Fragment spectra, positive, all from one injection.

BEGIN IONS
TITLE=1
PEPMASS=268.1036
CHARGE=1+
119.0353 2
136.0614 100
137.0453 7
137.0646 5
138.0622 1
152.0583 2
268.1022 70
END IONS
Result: C10H13N5O4, seen as [M+H]+; assigned to Adenosine, Nc1ncnc2c1ncn2C1OC(CO)C(O)C1O. RT = 0.8 min.
Possible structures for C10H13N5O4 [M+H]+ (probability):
- 0.92 Adenosine, Nc1ncnc2c1ncn2C1OC(CO)C(O)C1O
- 0.08 something else

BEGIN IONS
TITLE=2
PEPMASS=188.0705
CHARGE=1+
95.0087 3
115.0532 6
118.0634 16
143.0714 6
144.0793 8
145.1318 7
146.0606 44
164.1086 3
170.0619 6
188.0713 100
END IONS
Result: The ion is C11H10NO2+. RT = 1.3 min

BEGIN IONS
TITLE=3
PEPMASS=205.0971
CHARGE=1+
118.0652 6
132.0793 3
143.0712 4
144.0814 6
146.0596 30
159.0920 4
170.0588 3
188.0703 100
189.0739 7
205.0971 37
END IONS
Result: [M+H]+, C11H12N2O2, NC(Cc1c[nH]c2ccccc12)C(=O)O, Tryptophan [level 2] The isomer O=C(O)CNCc1c[nH]c2ccccc12 fits about as well. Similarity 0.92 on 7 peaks. RT = 1.4 min

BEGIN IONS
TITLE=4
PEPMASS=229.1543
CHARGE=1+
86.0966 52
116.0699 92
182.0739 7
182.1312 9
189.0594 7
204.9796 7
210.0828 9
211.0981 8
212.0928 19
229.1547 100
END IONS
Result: Ion C11H21N2O3+, likely [M+H]+ of C11H20N2O3; structure open. RT = 1.4 min.
Possible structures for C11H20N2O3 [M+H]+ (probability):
- 0.14 H-Ile-Pro-OH, CCC(C)C(N)C(=O)N1CCCC1C(=O)O
- 0.12 Leucylproline, CC(C)CC(N)C(=O)N1CCCC1C(=O)O
- 0.74 something else

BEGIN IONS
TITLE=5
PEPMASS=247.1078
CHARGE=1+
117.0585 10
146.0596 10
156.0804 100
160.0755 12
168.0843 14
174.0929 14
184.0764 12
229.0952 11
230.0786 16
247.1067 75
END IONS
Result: The ion is C13H15N2O3+. RT = 1.6 min

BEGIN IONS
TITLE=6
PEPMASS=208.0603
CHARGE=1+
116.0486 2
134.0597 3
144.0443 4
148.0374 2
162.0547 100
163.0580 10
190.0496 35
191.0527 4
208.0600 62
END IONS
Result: The ion is C10H10NO4+. RT = 1.6 min

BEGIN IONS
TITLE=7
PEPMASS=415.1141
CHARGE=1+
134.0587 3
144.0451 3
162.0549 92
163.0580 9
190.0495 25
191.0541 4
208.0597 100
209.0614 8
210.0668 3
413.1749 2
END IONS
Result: The ion is C20H19N2O8+. RT = 1.6 min

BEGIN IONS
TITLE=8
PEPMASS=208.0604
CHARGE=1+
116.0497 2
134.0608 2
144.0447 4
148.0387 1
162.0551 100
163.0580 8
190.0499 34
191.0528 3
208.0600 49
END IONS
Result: The ion is C10H10NO4+. RT = 1.6 min

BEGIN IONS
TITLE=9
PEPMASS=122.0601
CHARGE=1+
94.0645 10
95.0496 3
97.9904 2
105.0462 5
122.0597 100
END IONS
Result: Ion C7H8NO+, likely [M+H]+ of C7H7NO; structure open. RT = 2.0 min.
Possible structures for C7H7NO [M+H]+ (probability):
- 0.48 Formanilide, O=CNc1ccccc1
- 0.05 2-oxa-4-azabicyclo[3.2.2]nona-1(7),5,8-triene, c1cc2ccc1NCO2
- 0.03 4-Aminobenzaldehyde, Nc1ccc(C=O)cc1
- 0.44 something else

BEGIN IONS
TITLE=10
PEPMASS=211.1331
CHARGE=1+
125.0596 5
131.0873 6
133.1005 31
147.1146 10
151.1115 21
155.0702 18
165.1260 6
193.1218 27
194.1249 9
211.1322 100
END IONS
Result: The ion is C12H19O3+. RT = 2.0 min.
Possible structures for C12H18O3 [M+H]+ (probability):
- 0.10 Jasmonic acid, CCC=CCC1C(=O)CCC1CC(=O)O
- 0.90 something else

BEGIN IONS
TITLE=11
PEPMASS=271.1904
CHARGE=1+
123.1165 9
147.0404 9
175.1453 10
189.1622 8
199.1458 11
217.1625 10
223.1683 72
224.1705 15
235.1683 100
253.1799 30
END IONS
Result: The ion is C15H27O4+. Another ion of the same compound would help confirm this. RT = 2.1 min

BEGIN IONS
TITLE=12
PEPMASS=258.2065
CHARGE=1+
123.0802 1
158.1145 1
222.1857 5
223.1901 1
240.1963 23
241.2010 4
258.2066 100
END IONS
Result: Ion C14H28NO3+, likely [M+H]+ of C14H27NO3; structure open. RT = 2.1 min.
Possible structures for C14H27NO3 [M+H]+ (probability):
- 0.21 CC1NC(CCCCCCCC(=O)O)CCC1O
- 0.79 something else

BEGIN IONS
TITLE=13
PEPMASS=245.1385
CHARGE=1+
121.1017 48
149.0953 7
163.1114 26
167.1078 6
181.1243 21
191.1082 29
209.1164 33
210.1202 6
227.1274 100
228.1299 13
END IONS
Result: Ion C12H21O5+, likely [M+H]+ of C12H20O5; structure open. RT = 2.2 min

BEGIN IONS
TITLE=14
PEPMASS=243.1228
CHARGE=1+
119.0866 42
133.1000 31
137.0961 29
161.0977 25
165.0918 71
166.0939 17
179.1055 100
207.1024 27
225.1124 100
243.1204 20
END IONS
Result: The ion is C12H19O5+. Another ion of the same compound would help confirm this. RT = 2.2 min

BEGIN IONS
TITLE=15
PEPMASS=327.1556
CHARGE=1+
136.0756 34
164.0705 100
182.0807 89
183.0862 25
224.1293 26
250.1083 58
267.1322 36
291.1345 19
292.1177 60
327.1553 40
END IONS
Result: The ion is C15H23N2O6+. RT = 2.3 min

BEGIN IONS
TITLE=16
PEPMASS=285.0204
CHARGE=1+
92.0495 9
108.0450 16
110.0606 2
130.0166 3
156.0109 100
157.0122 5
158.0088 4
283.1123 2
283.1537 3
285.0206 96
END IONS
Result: C10H9ClN4O2S, seen as [M+H]+. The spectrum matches Sulfachloropyridazine, Nc1ccc(S(=O)(=O)Nc2ccc(Cl)nn2)cc1 (MSI level 2). Ambiguous: Sulfaclozine (Nc1ccc(S(=O)(=O)Nc2cncc(Cl)n2)cc1) fits too. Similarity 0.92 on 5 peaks. RT = 2.3 min

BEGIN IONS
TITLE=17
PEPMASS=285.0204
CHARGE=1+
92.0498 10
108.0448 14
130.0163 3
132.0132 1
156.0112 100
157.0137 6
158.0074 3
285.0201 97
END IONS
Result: C10H9ClN4O2S, seen as [M+H]+; assigned to Sulfachloropyridazine, Nc1ccc(S(=O)(=O)Nc2ccc(Cl)nn2)cc1. RT = 2.3 min.
Possible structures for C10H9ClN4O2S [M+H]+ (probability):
- 0.91 Sulfachloropyridazine, Nc1ccc(S(=O)(=O)Nc2ccc(Cl)nn2)cc1
- 0.04 Sulfaclozine, Nc1ccc(S(=O)(=O)Nc2cncc(Cl)n2)cc1
- 0.05 something else

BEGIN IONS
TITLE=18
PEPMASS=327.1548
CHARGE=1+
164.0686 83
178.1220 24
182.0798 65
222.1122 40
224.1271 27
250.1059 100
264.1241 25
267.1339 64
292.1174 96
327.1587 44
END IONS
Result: The ion is C15H23N2O6+. RT = 2.4 min

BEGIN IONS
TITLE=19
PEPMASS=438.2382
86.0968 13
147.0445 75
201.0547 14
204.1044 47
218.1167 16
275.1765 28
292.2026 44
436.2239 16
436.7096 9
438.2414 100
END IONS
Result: Not annotated. RT = 2.4 min

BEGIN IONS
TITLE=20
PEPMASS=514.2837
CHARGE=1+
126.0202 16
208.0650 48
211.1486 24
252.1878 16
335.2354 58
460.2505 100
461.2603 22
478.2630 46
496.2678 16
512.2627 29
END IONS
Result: The ion is C26H44NO7S+. Likely class: Steroids and steroid derivatives. RT = 2.6 min.
Possible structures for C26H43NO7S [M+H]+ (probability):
- 0.21 7-oxo-taurodeoxycholate, CC(CCC(=O)NCCS(=O)(=O)O)C1CCC2C3C(=O)CC4CC(O)CCC4(C)C3CC(O)C12C
- 0.06 CC(CCC(=O)NCCS(=O)(=O)O)C1CCC23C4C(CC(O)C12C)C1(C)CCC(O)CC1CC43O
- 0.03 CC(CCC(=O)NCCS(=O)(=O)O)C1CCC2C3C(O)CC4CC(=O)CCC4(C)C3CC(O)C12C
- 0.70 something else

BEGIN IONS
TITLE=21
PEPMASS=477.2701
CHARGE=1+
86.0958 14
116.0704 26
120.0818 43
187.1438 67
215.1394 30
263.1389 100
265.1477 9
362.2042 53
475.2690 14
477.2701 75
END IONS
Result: Ion C24H37N4O6+, likely [M+H]+ of C24H36N4O6; structure open. RT = 2.6 min.
Possible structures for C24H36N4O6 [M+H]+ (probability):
- 0.11 CCC(C)C(NC(=O)C(N)C(C)O)C(=O)NC(Cc1ccccc1)C(=O)N1CCCC1C(=O)O (in silico)
- 0.06 CC(C)CC(NC(=O)C(N)C(C)O)C(=O)NC(Cc1ccccc1)C(=O)N1CCCC1C(=O)O (in silico)
- 0.83 something else

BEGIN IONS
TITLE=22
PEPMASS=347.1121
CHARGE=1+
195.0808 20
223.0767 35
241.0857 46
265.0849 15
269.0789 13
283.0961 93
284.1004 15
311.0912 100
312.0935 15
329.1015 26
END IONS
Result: Ion C18H19O7+, likely [M+H]+ of C18H18O7; structure open. RT = 2.7 min

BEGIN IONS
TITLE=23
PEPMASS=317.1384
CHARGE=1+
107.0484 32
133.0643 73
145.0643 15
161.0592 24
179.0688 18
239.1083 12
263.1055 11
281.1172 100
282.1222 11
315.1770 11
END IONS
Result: Ion C18H21O5+, likely [M+H]+ of C18H20O5; structure open. RT = 2.8 min

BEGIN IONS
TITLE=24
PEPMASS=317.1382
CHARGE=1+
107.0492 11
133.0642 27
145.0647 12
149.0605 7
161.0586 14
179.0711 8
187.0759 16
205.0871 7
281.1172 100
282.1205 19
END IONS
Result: Ion C18H21O5+, likely [M+H]+ of C18H20O5; structure open. RT = 2.8 min

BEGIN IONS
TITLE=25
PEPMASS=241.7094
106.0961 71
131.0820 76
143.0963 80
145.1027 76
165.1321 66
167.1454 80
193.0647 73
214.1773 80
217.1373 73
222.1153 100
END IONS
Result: No annotation. RT = 3.1 min

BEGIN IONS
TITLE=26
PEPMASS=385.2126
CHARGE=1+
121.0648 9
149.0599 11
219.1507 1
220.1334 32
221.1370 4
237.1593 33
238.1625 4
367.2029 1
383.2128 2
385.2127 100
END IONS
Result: The ion is C22H29N2O4+. RT = 3.1 min

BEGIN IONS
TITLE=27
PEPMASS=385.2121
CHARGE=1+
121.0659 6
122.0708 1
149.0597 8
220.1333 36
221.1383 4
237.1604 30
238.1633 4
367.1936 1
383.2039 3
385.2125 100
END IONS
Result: The ion is C22H29N2O4+. RT = 3.2 min

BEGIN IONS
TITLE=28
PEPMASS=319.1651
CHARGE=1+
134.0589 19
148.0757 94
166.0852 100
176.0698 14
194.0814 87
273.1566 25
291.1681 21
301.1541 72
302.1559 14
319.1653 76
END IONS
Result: Ion C17H23N2O4+, likely [M+H]+ of C17H22N2O4; structure open. RT = 3.2 min

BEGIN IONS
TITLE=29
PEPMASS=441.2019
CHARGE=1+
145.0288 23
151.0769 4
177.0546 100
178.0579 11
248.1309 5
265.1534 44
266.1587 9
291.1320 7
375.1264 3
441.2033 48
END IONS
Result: [M+H]+ of C24H28N2O6. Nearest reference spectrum Diferuloyl putrescine, COc1cc(C=CC(=O)NCCCCNC(=O)C=Cc2ccc(O)c(OC)c2)ccc1O; the fit is partial, so an isomer is as likely. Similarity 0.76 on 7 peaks. RT = 3.2 min

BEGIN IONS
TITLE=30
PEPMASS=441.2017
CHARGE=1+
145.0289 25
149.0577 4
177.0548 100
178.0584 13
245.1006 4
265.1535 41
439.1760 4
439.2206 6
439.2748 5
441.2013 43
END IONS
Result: C24H28N2O6, [M+H]+: Diferuloyl putrescine or an isomer (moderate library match). COc1cc(C=CC(=O)NCCCCNC(=O)C=Cc2ccc(O)c(OC)c2)ccc1O. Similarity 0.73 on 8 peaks. RT = 3.2 min

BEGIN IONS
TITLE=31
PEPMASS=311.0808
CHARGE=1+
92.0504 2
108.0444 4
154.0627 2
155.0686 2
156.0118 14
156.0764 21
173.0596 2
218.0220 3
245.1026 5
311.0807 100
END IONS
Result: Neutral formula C12H14N4O4S ([M+H]+); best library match Sulfadimethoxine, SMILES c1cc(N)ccc1S(=O)(=O)Nc1cc(OC)nc(OC)n1. Ambiguous: Sulfadoxine (COc1ncnc(NS(=O)(=O)c2ccc(N)cc2)c1OC) fits too. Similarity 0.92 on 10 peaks. RT = 3.3 min

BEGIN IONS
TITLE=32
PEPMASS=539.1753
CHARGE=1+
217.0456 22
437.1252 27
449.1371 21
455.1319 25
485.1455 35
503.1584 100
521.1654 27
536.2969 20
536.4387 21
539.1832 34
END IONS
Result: Ion C25H25F2N8O2S+; neutral C25H24F2N8O2S, RDBE 17; structure open. RT = 3.3 min

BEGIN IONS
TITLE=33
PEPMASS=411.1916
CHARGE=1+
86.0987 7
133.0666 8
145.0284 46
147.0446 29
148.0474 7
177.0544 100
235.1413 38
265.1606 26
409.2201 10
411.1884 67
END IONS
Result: Ion C23H27N2O5+, likely [M+H]+ of C23H26N2O5; structure open. RT = 3.3 min.
Possible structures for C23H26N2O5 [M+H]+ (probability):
- 0.38 COc1cc(C=CC(=O)NCCCCNC(=O)C=Cc2ccc(O)cc2)ccc1O
- 0.05 Coumaroyl feruloylputrescine, COc1cc(C=CC(=O)N(CCCCN)C(=O)C=Cc2ccc(O)cc2)ccc1O
- 0.57 something else

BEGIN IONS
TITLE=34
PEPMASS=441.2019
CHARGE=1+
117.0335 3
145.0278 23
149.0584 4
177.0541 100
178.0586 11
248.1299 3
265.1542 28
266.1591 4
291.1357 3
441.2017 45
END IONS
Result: [M+H]+ of Diferuloyl putrescine (C24H28N2O6); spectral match. COc1cc(C=CC(=O)NCCCCNC(=O)C=Cc2ccc(O)c(OC)c2)ccc1O No standard was run, so an isomer is possible. RT = 3.4 min

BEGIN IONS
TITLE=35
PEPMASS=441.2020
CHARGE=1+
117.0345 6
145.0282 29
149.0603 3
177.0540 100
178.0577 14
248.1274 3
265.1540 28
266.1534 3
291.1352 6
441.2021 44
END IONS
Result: Formula C24H28N2O6, ion [M+H]+. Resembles Diferuloyl putrescine (COc1cc(C=CC(=O)NCCCCNC(=O)C=Cc2ccc(O)c(OC)c2)ccc1O) but not peak for peak; possibly an isomer. RT = 3.6 min

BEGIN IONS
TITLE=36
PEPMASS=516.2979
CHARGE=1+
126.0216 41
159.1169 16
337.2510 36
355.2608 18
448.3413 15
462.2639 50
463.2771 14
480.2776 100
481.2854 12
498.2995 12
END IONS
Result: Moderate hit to taurohyocholic acid, C1CC2(C)C(C(C)CCC(=O)NCCS(=O)(=O)O)CCC2C2C(O)C(O)C3CC(O)CCC3(C)C12; C26H45NO7S as [M+H]+. The formula is firmer than the structure. RT = 3.6 min

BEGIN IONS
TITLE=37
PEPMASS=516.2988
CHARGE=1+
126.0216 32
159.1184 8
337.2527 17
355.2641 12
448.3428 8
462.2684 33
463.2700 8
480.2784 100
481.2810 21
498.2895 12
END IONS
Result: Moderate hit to taurohyocholic acid, C(CC(=O)NCCS(=O)(=O)O)C(C)C1CCC2C3C(O)C(O)C4CC(O)CCC4(C)C3CCC12C; C26H45NO7S as [M+H]+. The formula is firmer than the structure. The spectrum does not separate it from Taurocholic acid (CC(CCC(=O)NCCS(=O)(=O)O)C1CCC2C3C(O)CC4CC(O)CCC4(C)C3CC(O)C12C). RT = 3.6 min

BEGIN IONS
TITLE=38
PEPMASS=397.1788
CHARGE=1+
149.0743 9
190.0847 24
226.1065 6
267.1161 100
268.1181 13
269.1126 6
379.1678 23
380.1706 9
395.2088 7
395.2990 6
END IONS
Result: Ion C19H29N2O5S+, likely [M+H]+ of C19H28N2O5S; structure open. RT = 3.7 min.
Possible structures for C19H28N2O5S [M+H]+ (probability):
- 0.22 CC(C)(CO)C(O)C(=O)NCCC(=O)NCCSC(=O)Cc1ccccc1 (in silico)
- 0.78 something else

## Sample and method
Instrument: maXis
Preparation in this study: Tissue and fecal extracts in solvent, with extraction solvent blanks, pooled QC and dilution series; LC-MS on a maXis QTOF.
Run type: pooled QC
Data set: CalTech murine model autism study
Repository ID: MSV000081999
